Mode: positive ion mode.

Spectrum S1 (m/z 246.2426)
70.065 22
88.076 61
102.090 48
106.086 114
184.206 46 C12H26N+ (loss of C2H6O2)
202.219 59
228.231 178 C14H30NO+ (loss of H2O)
229.236 30
246.243 999 C14H32NO2+ (precursor)
Annotation: The ion is C14H32NO2+. Class: Fatty Acyls. Elutes at 5.1 min.

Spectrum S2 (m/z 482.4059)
89.059 630
133.087 999
134.086 105
177.114 393
195.122 165 C8H19O5+
239.154 132
283.174 774 C12H27O7+
284.181 86
Annotation: The ion is C25H56NO7+. Class: Organooxygen compounds. Elutes at 8.2 min.

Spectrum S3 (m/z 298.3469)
156.174 15 C10H22N+
158.190 136 C10H24N+
159.194 14
184.206 15 C12H26N+
186.222 146 C12H28N+
187.225 18
298.347 999 C20H44N+ (precursor)
Annotation: The ion is C20H44N+. Class: Organonitrogen compounds. Elutes at 7.3 min.

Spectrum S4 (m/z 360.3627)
91.054 418 C7H7+
92.058 31
268.300 865 C18H38N+ (loss of C7H8)
269.303 190
360.362 999 C25H46N+ (precursor)
Annotation: Cetalkonium, CCCCCCCCCCCCCCCC[N+](C)(C)Cc1ccccc1 or a close isomer (C25H46N, [M]+). Class: Benzene and substituted derivatives. Elutes at 8.3 min.
Ranked candidates for C25H46N [M]+: Cetalkonium, CCCCCCCCCCCCCCCC[N+](C)(C)Cc1ccccc1, p=0.97; not listed, p=0.03

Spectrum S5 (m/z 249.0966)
68.998 111
87.009 33
105.019 42
111.007 277 C5H3O3+
115.038 369 C5H7O3+
129.018 332 C5H5O4+
133.049 460 C5H9O4+
134.050 38
139.002 389
140.005 40
140.999 32
157.014 61
157.049 999 C7H9O4+ (loss of C3H8O3)
158.054 49
169.016 34
187.025 43
205.040 78
215.022 63
Annotation: Likely formula C10H16O7 ([M+H]+, ion C10H17O7+). Class: Carboxylic acids and derivatives. Elutes at 3.6 min.
Ranked candidates for C10H16O7 [M+H]+: 5-ethoxy-3-ethoxycarbonyl-3-hydroxy-5-oxopentanoic acid, CCOC(=O)CC(O)(CC(=O)O)C(=O)OCC, p=0.18; CCOC(=O)CC(O)(CC(=O)OCC)C(=O)O, p=0.12; 2-ethoxy-2-(2-ethoxy-2-oxoethyl)butanedioic acid, CCOC(=O)CC(CC(=O)O)(OCC)C(=O)O, p=0.03; not listed, p=0.67

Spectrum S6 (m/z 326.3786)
184.206 22 C12H26N+
186.221 218 C12H28N+
187.225 28
326.379 999 C22H48N+ (precursor)
Annotation: Didecyl-dimethylammonium, CCCCCCCCCC[N+](C)(C)CCCCCCCCCC or a close isomer (C22H48N, [M]+). Class: Organonitrogen compounds. Elutes at 7.9 min.
Ranked candidates for C22H48N [M]+: Didecyl-dimethylammonium, CCCCCCCCCC[N+](C)(C)CCCCCCCCCC, p=0.96; not listed, p=0.04

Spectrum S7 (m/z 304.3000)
91.054 816 C7H7+
92.058 61
212.237 999 C14H30N+ (loss of C7H8)
213.240 141
304.300 784 C21H38N+ (precursor)
Annotation: The ion is C21H38N+. Class: Benzene and substituted derivatives. Elutes at 6.9 min.

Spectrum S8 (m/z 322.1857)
115.039 70 C5H7O3+
129.016 94
133.049 219 C5H9O4+
139.003 175
157.050 999 C7H9O4+
158.054 162
167.000 38
176.977 32
194.987 53
219.028 54
Annotation: The ion is C14H28NO7+. Elutes at 4.8 min.
Ranked candidates for C14H24O7 [M+NH4]+: CCCCOC(=O)CC(O)(CC(=O)OCC)C(=O)OCC, p=0.12; 5-ethoxy-3-hexoxycarbonyl-3-hydroxy-5-oxopentanoic acid, CCCCCCOC(=O)C(O)(CC(=O)O)CC(=O)OCC, p=0.11; 3-ethoxycarbonyl-5-hexoxy-3-hydroxy-5-oxopentanoic acid, CCCCCCOC(=O)CC(O)(CC(=O)O)C(=O)OCC, p=0.08; not listed, p=0.69

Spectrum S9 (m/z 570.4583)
89.059 396 C4H9O2+
133.085 999 C6H13O3+
134.086 95
177.111 528 C8H17O4+
178.116 55
221.139 53
239.149 65 C10H23O6+
265.170 71
283.178 47
299.108 58
327.202 67 C14H31O8+
371.229 599
372.227 54
Annotation: Likely formula C29H60O9 ([M+NH4]+, ion C29H64NO9+). Elutes at 8.1 min.
Ranked candidates for C29H60O9 [M+NH4]+: CCCCCCCCCCCC(C)OCCOCCOCCOCCOCCOCCOCCOCCO, p=0.26; CCCCCCCCCCCCCOCCOCCOCCOCCOCCOCCOCCOCCO, p=0.14; CCCCCCCCCCC(CC)OCCOCCOCCOCCOCCOCCOCCOCCO (in silico), p=0.04; CCCCCCC(CCCCCC)OCCOCCOCCOCCOCCOCCOCCOCCO (in silico), p=0.03; not listed, p=0.53

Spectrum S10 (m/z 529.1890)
211.060 33 C10H11O5+
225.072 26 C9H14NaO5+
271.079 594 C10H16NaO7+
272.083 68
281.100 490 C12H18NaO6+
282.105 72
299.112 195 C14H19O7+
300.117 26
441.136 30 C18H26NaO11+ (loss of C4H8O2)
442.138 26
455.154 77
456.159 39
501.162 68
529.189 999 C22H34NaO13+ (precursor)
Annotation: Likely formula C22H34O13 ([M+Na]+, ion C22H34NaO13+). Class: Carboxylic acids and derivatives. Elutes at 6.4 min.

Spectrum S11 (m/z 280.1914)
123.074 32
136.113 47
150.093 91
152.105 81
165.090 33
182.118 39
194.081 44 C10H12NO3+ (loss of C6H14)
195.089 169 C10H13NO3+•
224.127 999 C12H18NO3+ (loss of C4H8)
225.130 112
280.191 713 C16H26NO3+ (precursor)
Annotation: Likely formula C16H25NO3 ([M+H]+, ion C16H26NO3+). Elutes at 7.0 min.

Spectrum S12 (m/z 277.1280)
105.018 41 C3H5O4+
111.007 166 C5H3O3+
115.039 308 C5H7O3+
129.018 197 C5H5O4+
133.049 488 C5H9O4+
139.002 406
157.014 82
157.049 999 C7H9O4+
158.052 58
Annotation: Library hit: Triethyl citrate; C12H20O7; [M+H]+; CCOC(=O)CC(O)(CC(=O)OCC)C(=O)OCC. Compound class: Carboxylic acids and derivatives. Elutes at 4.8 min.

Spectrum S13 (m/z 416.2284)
84.083 37
99.044 39
102.092 67 C5H12NO+
115.041 83
123.117 214 C9H15+
145.049 279 C6H9O4+
146.055 37
159.064 171 C7H11O4+
162.077 49
202.107 999 C9H16NO4+
203.109 85
216.123 375 C10H18NO4+
217.127 38
228.122 74 C11H18NO4+
242.138 35
416.226 255 C20H34NO8+ (precursor)
Annotation: Likely formula C20H33NO8 ([M+H]+, ion C20H34NO8+). Elutes at 3.5 min.
Ranked candidates for C20H33NO8 [M+H]+: COC(=O)CCC(=O)OC1CC(C)(C)N(CCOC(=O)CCC(=O)O)C(C)(C)C1 (in silico), p=0.21; not listed, p=0.79

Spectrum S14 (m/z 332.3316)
91.054 683 C7H7+
92.058 52
240.269 999 C16H34N+ (loss of C7H8)
241.272 174
332.332 949 C23H42N+ (precursor)
Annotation: Benzyl-dimethyl-tetradecylammonium, CCCCCCCCCCCCCC[N+](C)(C)Cc1ccccc1 or a close isomer (C23H42N, [M]+). Class: Benzene and substituted derivatives. Elutes at 7.6 min.
Ranked candidates for C23H42N [M]+: Benzyl-dimethyl-tetradecylammonium, CCCCCCCCCCCCCC[N+](C)(C)Cc1ccccc1, p=0.97; not listed, p=0.03

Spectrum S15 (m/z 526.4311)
89.060 340
133.086 999
134.088 44
177.112 222
178.113 47
195.120 45
221.144 48
239.150 43
283.177 81
327.202 461 C14H31O8+
328.205 90
Annotation: Likely formula C27H56O8 ([M+NH4]+, ion C27H60NO8+). Class: Organooxygen compounds. Elutes at 8.1 min.
Ranked candidates for C27H56O8 [M+NH4]+: CCCCCCCCCCCCCOCCOCCOCCOCCOCCOCCOCCO, p=0.19; CCCCCCCCCCCC(C)OCCOCCOCCOCCOCCOCCOCCO (in silico), p=0.10; not listed, p=0.71

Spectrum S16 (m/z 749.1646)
306.078 27 C15H16NO4S+
333.064 30
355.042 31
458.073 60
498.199 21
563.129 24
578.155 27
579.173 23
749.167 999 C37H37N2O9S3+ (precursor)
Annotation: Tentative: Acid Blue 9 (C37H36N2O9S3, [M+H]+), O=S(=O)(O)c1cccc(CN(CC)c2ccc(C(=C3C=CC(=[N+](CC)Cc4cccc(S(=O)(=O)O)c4)C=C3)c3ccccc3S(=O)(=O)[O-])cc2)c1, or a close isomer. Elutes at 4.4 min.

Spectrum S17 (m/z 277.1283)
68.998 52
105.016 95
111.007 123 C5H3O3+
115.038 226 C5H7O3+
129.017 176 C5H5O4+
133.049 427 C5H9O4+
139.003 312
145.051 62
157.018 64
157.050 999 C7H9O4+
158.053 97
Annotation: C12H20O7, seen as [M+H]+. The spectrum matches Triethyl citrate, CCOC(=O)CC(O)(CC(=O)OCC)C(=O)OCC (MSI level 2). Stereochemistry is not determined. Class: Carboxylic acids and derivatives. Elutes at 5.3 min.

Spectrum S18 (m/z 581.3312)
117.056 35
159.064 123 C7H11O4+
263.237 45 C18H31O+
363.250 63 C20H36NaO4+
379.285 91 C23H39O4+
380.289 33
397.293 40
423.268 89
424.276 33
461.289 286 C27H41O6+
462.290 84
521.306 999 C27H46NaO8+ (loss of C2H4O2)
522.312 279
523.318 86
581.330 876 C29H50NaO10+ (precursor)
Annotation: Likely formula C29H50O10 ([M+Na]+, ion C29H50NaO10+). Elutes at 8.8 min.

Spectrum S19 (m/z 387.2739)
178.120 206 C9H17NNaO+
205.131 999 C10H18N2NaO+
206.133 104
Annotation: The ion is C20H36N4NaO2+. Elutes at 4.1 min.

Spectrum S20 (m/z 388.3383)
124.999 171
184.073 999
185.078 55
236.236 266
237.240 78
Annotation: No annotation. Elutes at 8.6 min.

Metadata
Source given for the study: food metagenome
Mass spectrometer: maXis
Run details: method: C18 reverse phase, positive ESI, maXis Impact HD; material: beverage; extract: ethanol-water
Title: GFOP - Food - Plate1-26;28
MassIVE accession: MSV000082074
